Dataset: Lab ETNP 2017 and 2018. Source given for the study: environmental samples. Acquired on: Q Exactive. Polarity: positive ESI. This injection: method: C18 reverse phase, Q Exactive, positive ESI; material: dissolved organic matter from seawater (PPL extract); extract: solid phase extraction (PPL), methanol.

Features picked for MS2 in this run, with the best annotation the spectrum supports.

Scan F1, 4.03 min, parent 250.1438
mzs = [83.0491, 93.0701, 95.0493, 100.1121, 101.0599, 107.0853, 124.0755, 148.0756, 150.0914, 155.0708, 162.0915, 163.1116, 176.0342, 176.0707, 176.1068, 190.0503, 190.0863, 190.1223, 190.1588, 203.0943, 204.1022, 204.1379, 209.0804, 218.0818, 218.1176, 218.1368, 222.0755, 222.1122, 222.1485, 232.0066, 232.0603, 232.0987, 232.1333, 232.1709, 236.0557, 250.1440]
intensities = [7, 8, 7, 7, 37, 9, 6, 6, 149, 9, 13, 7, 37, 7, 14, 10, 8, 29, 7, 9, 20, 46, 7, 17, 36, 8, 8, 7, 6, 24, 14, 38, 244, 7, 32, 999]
ion = ["", "", "", "", "C5H9O2+", "", "", "", "C9H12NO+", "", "C10H12NO+ loss of C4H8O2", "", "", "", "C11H14NO+ loss of C3H6O2", "", "", "C12H16NO+ loss of C2H4O2", "", "", "C12H14NO2+ loss of C2H6O", "C13H18NO+ loss of CH2O2", "", "", "C13H16NO2+ loss of CH4O", "", "", "", "", "", "", "", "C14H18NO2+ loss of H2O", "", "", "C14H20NO3+ precursor"]
-> The ion is C14H20NO3+. Confidence 1.00.

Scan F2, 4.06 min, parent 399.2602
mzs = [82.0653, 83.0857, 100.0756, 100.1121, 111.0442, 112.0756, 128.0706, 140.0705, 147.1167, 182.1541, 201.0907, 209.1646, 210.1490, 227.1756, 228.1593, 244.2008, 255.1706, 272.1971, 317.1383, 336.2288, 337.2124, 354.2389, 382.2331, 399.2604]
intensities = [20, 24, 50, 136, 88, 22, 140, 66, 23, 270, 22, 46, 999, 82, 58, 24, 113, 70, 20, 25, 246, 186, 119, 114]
ion = ["", "", "C5H10NO+", "C6H14N+", "C6H7O2+", "", "C6H10NO2+", "C7H10NO2+", "", "C11H20NO+", "", "C12H21N2O+", "C12H20NO2+", "C12H23N2O2+", "C12H22NO3+", "", "C13H23N2O3+", "C13H26N3O3+", "", "", "C18H29N2O4+ loss of CH6N2O", "C18H32N3O4+ loss of CH3NO", "C19H32N3O5+ loss of NH3", "C19H35N4O5+ precursor"]
-> Likely formula C19H34N4O5 ([M+H]+, ion C19H35N4O5+). Likely class: Carboxylic acids and derivatives. Confidence 0.88.

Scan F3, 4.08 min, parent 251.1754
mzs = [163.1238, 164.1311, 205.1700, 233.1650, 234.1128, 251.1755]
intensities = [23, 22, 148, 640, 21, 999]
ion = ["", "", "C13H21N2+ loss of CH2O2", "C14H21N2O+ loss of H2O", "", "C14H23N2O2+ precursor"]
-> Likely formula C14H22N2O2 ([M+H]+, ion C14H23N2O2+). Confidence 0.95.

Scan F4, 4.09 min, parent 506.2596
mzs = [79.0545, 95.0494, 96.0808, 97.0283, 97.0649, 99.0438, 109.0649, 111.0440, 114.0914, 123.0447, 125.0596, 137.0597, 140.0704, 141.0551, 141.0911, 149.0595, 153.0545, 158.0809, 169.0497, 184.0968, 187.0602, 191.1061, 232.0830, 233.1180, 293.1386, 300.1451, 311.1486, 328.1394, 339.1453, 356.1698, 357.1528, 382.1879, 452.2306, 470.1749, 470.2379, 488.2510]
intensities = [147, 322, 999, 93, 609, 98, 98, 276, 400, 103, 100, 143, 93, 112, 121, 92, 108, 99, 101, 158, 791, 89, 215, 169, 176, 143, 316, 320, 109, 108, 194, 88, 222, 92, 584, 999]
ion = ["C6H7+", "C6H7O+", "C6H10N+", "C5H5O2+", "C6H9O+", "C5H7O2+", "C7H9O+", "C6H7O2+", "C6H12NO+", "C7H7O2+", "C7H9O2+", "C8H9O2+", "C7H10NO2+", "C7H9O3+", "C8H13O2+", "C9H9O2+", "C8H9O3+", "C7H12NO3+", "C8H9O4+", "C9H14NO3+", "C8H11O5+", "C12H15O2+", "", "C14H17O3+", "", "C14H22NO6+", "C16H23O6+", "C15H22NO7+", "", "C17H26NO7+", "", "", "", "", "C23H36NO9+ loss of 2 H2O", "C23H38NO10+ loss of H2O"]
-> Likely formula C23H39NO11 ([M+H]+, ion C23H40NO11+). Confidence 0.98.

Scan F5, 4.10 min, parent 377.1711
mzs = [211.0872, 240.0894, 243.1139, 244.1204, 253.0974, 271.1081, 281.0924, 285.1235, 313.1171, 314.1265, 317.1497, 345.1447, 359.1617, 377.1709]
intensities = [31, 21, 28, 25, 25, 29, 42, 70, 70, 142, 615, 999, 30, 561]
ion = ["", "", "", "", "", "", "C16H13N2O3+ loss of C3H12O3", "C16H17N2O3+ loss of C3H8O3", "", "C17H18N2O4+•", "C17H21N2O4+ loss of C2H4O2", "C18H21N2O5+ loss of CH4O", "", "C19H25N2O6+ precursor"]
-> Likely formula C19H24N2O6 ([M+H]+, ion C19H25N2O6+). Confidence 0.97.

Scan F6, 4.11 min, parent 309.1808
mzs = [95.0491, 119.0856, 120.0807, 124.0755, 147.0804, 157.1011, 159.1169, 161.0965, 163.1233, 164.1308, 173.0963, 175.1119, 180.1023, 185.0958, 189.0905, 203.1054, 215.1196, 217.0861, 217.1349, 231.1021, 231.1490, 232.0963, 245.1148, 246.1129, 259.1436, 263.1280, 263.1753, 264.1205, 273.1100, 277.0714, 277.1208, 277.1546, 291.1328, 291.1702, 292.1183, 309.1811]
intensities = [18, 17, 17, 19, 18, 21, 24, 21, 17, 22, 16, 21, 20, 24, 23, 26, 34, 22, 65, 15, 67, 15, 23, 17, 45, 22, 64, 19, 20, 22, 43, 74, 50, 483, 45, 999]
ion = ["", "", "", "", "", "C12H13+", "C12H15+", "C11H13O+", "", "", "", "C12H15O+", "C10H14NO2+", "C13H13O+", "C12H13O2+", "", "", "C13H13O3+ loss of C3H12N2O", "", "", "C14H19N2O+ loss of C2H6O3", "", "", "", "C15H19N2O2+ loss of CH6O2", "C15H19O4+ loss of CH6N2", "C15H23N2O2+ loss of CH2O2", "", "", "", "", "C15H21N2O3+ loss of CH4O", "", "C16H23N2O3+ loss of H2O", "", "C16H25N2O4+ precursor"]
-> Tentative composition C16H25N2O4+. Confidence 0.84.

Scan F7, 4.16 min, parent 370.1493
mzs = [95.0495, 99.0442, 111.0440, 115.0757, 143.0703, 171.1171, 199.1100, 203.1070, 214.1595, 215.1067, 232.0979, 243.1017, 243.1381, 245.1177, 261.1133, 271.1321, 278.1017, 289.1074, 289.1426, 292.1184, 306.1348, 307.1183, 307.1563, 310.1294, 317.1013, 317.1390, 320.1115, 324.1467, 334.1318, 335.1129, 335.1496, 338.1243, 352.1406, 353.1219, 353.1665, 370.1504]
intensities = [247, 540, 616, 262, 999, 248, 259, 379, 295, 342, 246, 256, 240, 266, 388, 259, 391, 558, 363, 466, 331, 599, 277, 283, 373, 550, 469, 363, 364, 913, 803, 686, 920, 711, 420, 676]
ion = ["C6H7O+", "C5H7O2+", "C6H7O2+", "C6H11O2+", "C7H11O3+", "C13H15+", "", "C13H15O2+", "C15H20N+", "C14H15O2+", "C13H14NO3+", "C15H15O3+", "C16H19O2+", "C15H17O3+", "C15H17O4+", "", "C14H16NO5+ loss of C3H8O3", "C16H17O5+ loss of CH7NO3", "", "C15H18NO5+ loss of C2H6O3", "C16H20NO5+ loss of CH2O2 + H2O", "C16H19O6+ loss of CH5NO2", "", "C15H20NO6+ loss of C2H4O2", "C17H17O6+ loss of 2 H2O + NH3", "", "", "", "", "C17H19O7+ loss of H2O + NH3", "", "C16H20NO7+ loss of CH4O", "", "", "", "C17H24NO8+ precursor"]
-> The ion is C17H24NO8+. Confidence 0.99.

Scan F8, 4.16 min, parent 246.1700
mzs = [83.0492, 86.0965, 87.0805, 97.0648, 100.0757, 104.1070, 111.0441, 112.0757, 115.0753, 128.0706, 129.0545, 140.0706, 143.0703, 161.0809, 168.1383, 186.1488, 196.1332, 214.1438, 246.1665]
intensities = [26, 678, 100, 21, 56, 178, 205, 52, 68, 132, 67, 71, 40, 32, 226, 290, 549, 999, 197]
ion = ["", "C5H12N+", "C5H11O+", "", "C5H10NO+", "C5H14NO+", "C6H7O2+", "C6H10NO+", "C6H11O2+", "C6H10NO2+", "C6H9O3+", "", "", "", "C10H18NO+ loss of C2H6O3", "C10H20NO2+ loss of C2H4O2", "C11H18NO2+ loss of CH6O2", "C11H20NO3+ loss of CH4O", ""]
-> The ion is C12H24NO4+. Confidence 1.00.

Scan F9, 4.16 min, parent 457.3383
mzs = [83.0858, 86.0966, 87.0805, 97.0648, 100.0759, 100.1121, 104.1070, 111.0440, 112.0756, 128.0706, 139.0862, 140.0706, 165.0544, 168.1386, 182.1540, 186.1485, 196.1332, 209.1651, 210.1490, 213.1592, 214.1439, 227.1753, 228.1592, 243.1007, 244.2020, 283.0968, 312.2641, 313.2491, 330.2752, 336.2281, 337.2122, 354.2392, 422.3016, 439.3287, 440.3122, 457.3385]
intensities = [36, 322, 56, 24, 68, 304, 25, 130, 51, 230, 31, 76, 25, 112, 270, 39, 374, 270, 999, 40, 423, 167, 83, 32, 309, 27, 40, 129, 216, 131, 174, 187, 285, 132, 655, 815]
ion = ["", "C5H12N+", "C5H11O+", "", "C5H10NO+", "C6H14N+", "", "C6H7O2+", "C6H10NO+", "C6H10NO2+", "", "C7H10NO2+", "", "C10H18NO+", "C11H20NO+", "", "C11H18NO2+", "C12H21N2O+", "C12H20NO2+", "C11H21N2O2+", "C11H20NO3+", "C12H23N2O2+", "C12H22NO3+", "", "C12H26N3O2+", "", "C17H34N3O2+", "C17H33N2O3+", "C17H36N3O3+", "", "", "C18H32N3O4+", "C23H40N3O4+ loss of H2O + NH3", "C23H43N4O4+ loss of H2O", "C23H42N3O5+ loss of NH3", "C23H45N4O5+ precursor"]
-> Likely formula C23H44N4O5 ([M+H]+, ion C23H45N4O5+). Confidence 0.87.

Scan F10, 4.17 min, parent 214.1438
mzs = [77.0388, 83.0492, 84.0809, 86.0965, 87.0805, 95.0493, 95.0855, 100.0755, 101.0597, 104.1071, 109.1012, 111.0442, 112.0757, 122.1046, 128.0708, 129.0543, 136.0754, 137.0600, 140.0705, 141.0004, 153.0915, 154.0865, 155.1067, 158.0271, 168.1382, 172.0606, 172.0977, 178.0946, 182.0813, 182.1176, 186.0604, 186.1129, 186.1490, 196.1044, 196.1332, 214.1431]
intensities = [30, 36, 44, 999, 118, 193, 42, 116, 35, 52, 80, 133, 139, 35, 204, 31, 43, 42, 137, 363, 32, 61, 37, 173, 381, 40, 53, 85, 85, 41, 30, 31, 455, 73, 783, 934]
ion = ["", "", "C5H10N+", "C5H12N+", "C5H11O+", "C6H7O+", "C7H11+", "C5H10NO+", "", "C5H14NO+", "C8H13+", "C6H7O2+", "C6H10NO+", "", "C6H10NO2+ loss of C5H10O", "", "C8H10NO+ loss of C3H10O2", "C8H9O2+ loss of C3H11NO", "C7H10NO2+ loss of C4H10O", "", "", "C8H12NO2+ loss of C3H8O", "", "", "C10H18NO+ loss of CH2O2", "", "C8H14NO3+ loss of C3H6", "", "", "C10H16NO2+ loss of CH4O", "", "", "C10H20NO2+ loss of CO", "", "C11H18NO2+ loss of H2O", "C11H20NO3+ precursor"]
-> The ion is C11H20NO3+. Confidence 1.00. Possibly an in-source product of F8.

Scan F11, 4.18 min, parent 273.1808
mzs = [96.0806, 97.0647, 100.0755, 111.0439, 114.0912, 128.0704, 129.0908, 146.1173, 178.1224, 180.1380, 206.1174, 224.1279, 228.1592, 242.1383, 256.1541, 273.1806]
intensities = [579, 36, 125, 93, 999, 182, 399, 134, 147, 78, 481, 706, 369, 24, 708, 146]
ion = ["C6H10N+", "", "C5H10NO+", "C6H7O2+", "C6H12NO+", "C6H10NO2+", "C7H13O2+", "C7H16NO2+", "C11H16NO+ loss of C2H9NO3", "C11H18NO+ loss of C2H7NO3", "C12H16NO2+ loss of CH9NO2", "C12H18NO3+ loss of CH7NO", "C12H22NO3+ loss of CH3NO", "", "C13H22NO4+ loss of NH3", "C13H25N2O4+ precursor"]
-> The ion is C13H25N2O4+. Likely class: Fatty Acyls. Confidence 1.00.

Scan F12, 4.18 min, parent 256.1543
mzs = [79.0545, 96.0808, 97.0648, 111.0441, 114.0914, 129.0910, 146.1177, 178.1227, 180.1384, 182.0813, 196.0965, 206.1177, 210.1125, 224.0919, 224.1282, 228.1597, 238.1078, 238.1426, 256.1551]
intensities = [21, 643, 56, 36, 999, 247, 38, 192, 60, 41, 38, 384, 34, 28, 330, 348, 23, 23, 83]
ion = ["", "C6H10N+", "C6H9O+", "", "C6H12NO+", "C7H13O2+", "", "C11H16NO+ loss of C2H6O3", "C11H18NO+ loss of C2H4O3", "C9H12NO3+ loss of C4H10O", "", "C12H16NO2+ loss of CH6O2", "", "", "C12H18NO3+ loss of CH4O", "C12H22NO3+ loss of CO", "", "", "C13H22NO4+ precursor"]
-> The ion is C13H22NO4+. Confidence 1.00. May be an in-source fragment of F11.

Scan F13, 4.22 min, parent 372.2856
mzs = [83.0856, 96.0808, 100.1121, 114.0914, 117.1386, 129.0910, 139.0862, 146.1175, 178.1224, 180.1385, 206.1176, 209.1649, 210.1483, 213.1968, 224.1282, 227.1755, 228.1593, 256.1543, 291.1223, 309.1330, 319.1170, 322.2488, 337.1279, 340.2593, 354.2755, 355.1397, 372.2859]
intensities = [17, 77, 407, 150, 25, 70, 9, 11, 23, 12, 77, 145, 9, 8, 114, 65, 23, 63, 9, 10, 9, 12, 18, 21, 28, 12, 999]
ion = ["C6H11+", "C6H10N+", "C6H14N+", "C6H12NO+", "C6H17N2+", "C7H13O2+", "", "", "C11H16NO+", "", "", "C12H21N2O+", "", "", "", "C12H23N2O2+", "C12H22NO3+", "C13H22NO4+", "", "", "", "", "", "C18H34N3O3+ loss of CH4O", "C19H36N3O3+ loss of H2O", "", "C19H38N3O4+ precursor"]
-> Likely formula C19H37N3O4 ([M+H]+, ion C19H38N3O4+). Likely class: Fatty Acyls. Confidence 0.99.

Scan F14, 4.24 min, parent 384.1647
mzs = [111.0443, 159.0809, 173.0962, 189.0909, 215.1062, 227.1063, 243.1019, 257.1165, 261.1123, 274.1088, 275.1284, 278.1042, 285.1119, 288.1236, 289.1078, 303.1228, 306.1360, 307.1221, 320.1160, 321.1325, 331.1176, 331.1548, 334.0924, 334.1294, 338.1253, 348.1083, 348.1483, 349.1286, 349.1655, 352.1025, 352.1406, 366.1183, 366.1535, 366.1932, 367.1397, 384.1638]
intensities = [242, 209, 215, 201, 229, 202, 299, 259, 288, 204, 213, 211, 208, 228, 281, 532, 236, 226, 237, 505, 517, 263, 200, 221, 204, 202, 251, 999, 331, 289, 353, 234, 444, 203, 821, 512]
ion = ["C6H7O2+", "C11H11O+", "C12H13O+", "C12H13O2+", "C14H15O2+", "C15H15O2+", "C15H15O3+", "C16H17O3+", "C15H17O4+", "", "C16H19O4+", "", "C17H17O4+ loss of CH9NO4", "C16H18NO4+ loss of C2H8O4", "C16H17O5+ loss of C2H9NO3", "C17H19O5+ loss of CH7NO3", "", "", "", "C17H21O6+ loss of CH5NO2", "C18H19O6+ loss of 2 H2O + NH3", "", "", "C17H20NO6+ loss of CH6O2", "", "", "", "C18H21O7+ loss of H2O + NH3", "", "", "", "", "", "", "C18H23O8+ loss of NH3", "C18H26NO8+ precursor"]
-> The ion is C18H26NO8+. Confidence 1.00.

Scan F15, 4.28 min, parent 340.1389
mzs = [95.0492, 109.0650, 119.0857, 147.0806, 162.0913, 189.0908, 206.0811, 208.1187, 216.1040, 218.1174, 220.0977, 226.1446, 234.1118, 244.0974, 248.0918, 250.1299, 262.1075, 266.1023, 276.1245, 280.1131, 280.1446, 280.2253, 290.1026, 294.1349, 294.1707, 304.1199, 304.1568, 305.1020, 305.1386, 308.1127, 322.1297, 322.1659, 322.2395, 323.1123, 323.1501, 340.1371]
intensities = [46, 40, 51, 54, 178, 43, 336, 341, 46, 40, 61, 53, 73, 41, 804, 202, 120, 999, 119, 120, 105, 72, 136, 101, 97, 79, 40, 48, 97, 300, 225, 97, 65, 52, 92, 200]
ion = ["C6H7O+", "C7H9O+", "C9H11+", "C10H11O+", "C10H12NO+", "C12H13O2+", "C11H12NO3+", "C8H18NO5+", "", "", "C12H14NO3+", "C12H20NO3+", "C13H16NO3+", "C14H14NO3+ loss of C2H8O4", "C13H14NO4+ loss of C3H8O3", "", "C14H16NO4+ loss of C2H6O3", "C13H16NO5+ loss of C3H6O2", "", "", "", "", "C15H16NO5+ loss of CH6O2", "", "", "", "", "C16H17O6+ loss of H2O + NH3", "", "C15H18NO6+ loss of CH4O", "C16H20NO6+ loss of H2O", "", "", "C16H19O7+ loss of NH3", "", "C16H22NO7+ precursor"]
-> Likely formula C16H21NO7 ([M+H]+, ion C16H22NO7+). Confidence 0.75.

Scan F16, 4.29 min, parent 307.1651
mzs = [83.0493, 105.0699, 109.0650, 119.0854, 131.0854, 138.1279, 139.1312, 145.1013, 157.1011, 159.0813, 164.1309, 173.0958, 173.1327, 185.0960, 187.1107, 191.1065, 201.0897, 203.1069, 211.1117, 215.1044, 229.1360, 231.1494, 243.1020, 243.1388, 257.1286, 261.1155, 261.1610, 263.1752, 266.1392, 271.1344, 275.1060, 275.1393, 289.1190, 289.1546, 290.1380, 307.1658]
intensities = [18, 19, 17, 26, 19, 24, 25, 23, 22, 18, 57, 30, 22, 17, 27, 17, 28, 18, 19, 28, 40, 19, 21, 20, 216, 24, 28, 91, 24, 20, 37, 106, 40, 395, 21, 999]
ion = ["C5H7O+", "C8H9+", "C7H9O+", "C9H11+", "C10H11+", "C9H16N+", "", "C11H13+", "C12H13+", "C11H11O+", "C10H16N2+•", "C12H13O+", "C13H17+", "C13H13O+", "", "C12H15O2+", "", "C13H15O2+", "C15H15O+ loss of CH8N2O3", "", "", "C14H19N2O+ loss of C2H4O3", "C15H15O3+ loss of CH8N2O", "", "C15H17N2O2+ loss of CH6O2", "", "", "C15H23N2O2+ loss of CO2", "C14H20NO4+ loss of C2H3N", "", "", "C15H19N2O3+ loss of CH4O", "", "C16H21N2O3+ loss of H2O", "C16H20NO4+ loss of NH3", "C16H23N2O4+ precursor"]
-> Likely formula C16H22N2O4 ([M+H]+, ion C16H23N2O4+). Confidence 0.72.

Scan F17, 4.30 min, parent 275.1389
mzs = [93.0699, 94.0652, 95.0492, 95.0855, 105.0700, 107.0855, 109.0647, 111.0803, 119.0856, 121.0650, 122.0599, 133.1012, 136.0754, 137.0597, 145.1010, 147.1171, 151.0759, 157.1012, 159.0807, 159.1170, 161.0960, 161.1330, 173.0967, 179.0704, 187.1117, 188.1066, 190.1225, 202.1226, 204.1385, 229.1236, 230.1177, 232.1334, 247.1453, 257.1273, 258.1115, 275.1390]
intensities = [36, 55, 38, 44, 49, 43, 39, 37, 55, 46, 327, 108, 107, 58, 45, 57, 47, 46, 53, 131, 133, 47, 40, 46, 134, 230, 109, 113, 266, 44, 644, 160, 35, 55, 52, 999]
ion = ["C7H9+", "C6H8N+", "C6H7O+", "C7H11+", "C8H9+", "C8H11+", "C7H9O+", "C7H11O+", "C9H11+", "C8H9O+", "C7H8NO+", "C10H13+", "C8H10NO+", "C8H9O2+", "C11H13+", "C11H15+", "C9H11O2+", "C12H13+", "C11H11O+", "C12H15+", "C11H13O+", "C12H17+", "C12H13O+", "C10H11O3+ loss of C5H8N2", "C13H15O+ loss of C2H4N2O2", "C12H14NO+ loss of C3H5NO2", "C12H16NO+ loss of C3H3NO2", "C13H16NO+ loss of C2H3NO2", "C13H18NO+ loss of C2HNO2", "", "C14H16NO2+ loss of CH3NO", "C14H18NO2+ loss of HNCO", "", "", "", "C15H19N2O3+ precursor"]
-> The ion is C15H19N2O3+. Confidence 1.00.

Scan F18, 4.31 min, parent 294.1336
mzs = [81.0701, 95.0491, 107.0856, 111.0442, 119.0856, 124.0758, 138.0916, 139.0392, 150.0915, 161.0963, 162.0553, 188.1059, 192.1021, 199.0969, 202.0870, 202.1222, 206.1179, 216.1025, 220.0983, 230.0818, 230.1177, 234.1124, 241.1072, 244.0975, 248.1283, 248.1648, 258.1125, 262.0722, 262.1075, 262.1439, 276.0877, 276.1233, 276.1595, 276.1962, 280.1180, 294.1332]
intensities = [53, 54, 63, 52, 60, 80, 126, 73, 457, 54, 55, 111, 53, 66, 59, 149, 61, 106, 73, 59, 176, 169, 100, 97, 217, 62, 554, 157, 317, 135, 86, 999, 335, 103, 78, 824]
ion = ["C6H9+", "C6H7O+", "C8H11+", "C6H7O2+", "C9H11+", "C7H10NO+", "C8H12NO+", "C7H7O3+", "C9H12NO+", "C11H13O+", "C9H8NO2+", "", "C11H14NO2+", "C10H15O4+ loss of C5H5NO", "C12H12NO2+ loss of C3H8O3", "C13H16NO+ loss of C2H4O4", "C12H16NO2+ loss of C3H4O3", "C13H14NO2+ loss of C2H6O3", "", "C13H12NO3+ loss of C2H8O2", "C14H16NO2+ loss of CH2O2 + H2O", "C13H16NO3+ loss of C2H4O2", "C12H17O5+ loss of C3H3N", "C14H14NO3+ loss of CH6O2", "C14H18NO3+ loss of CH2O2", "", "C15H16NO3+ loss of 2 H2O", "", "C14H16NO4+ loss of CH4O", "", "", "C15H18NO4+ loss of H2O", "", "", "C14H18NO5+ loss of CH2", "C15H20NO5+ precursor"]
-> Likely formula C15H19NO5 ([M+H]+, ion C15H20NO5+). Confidence 0.73.
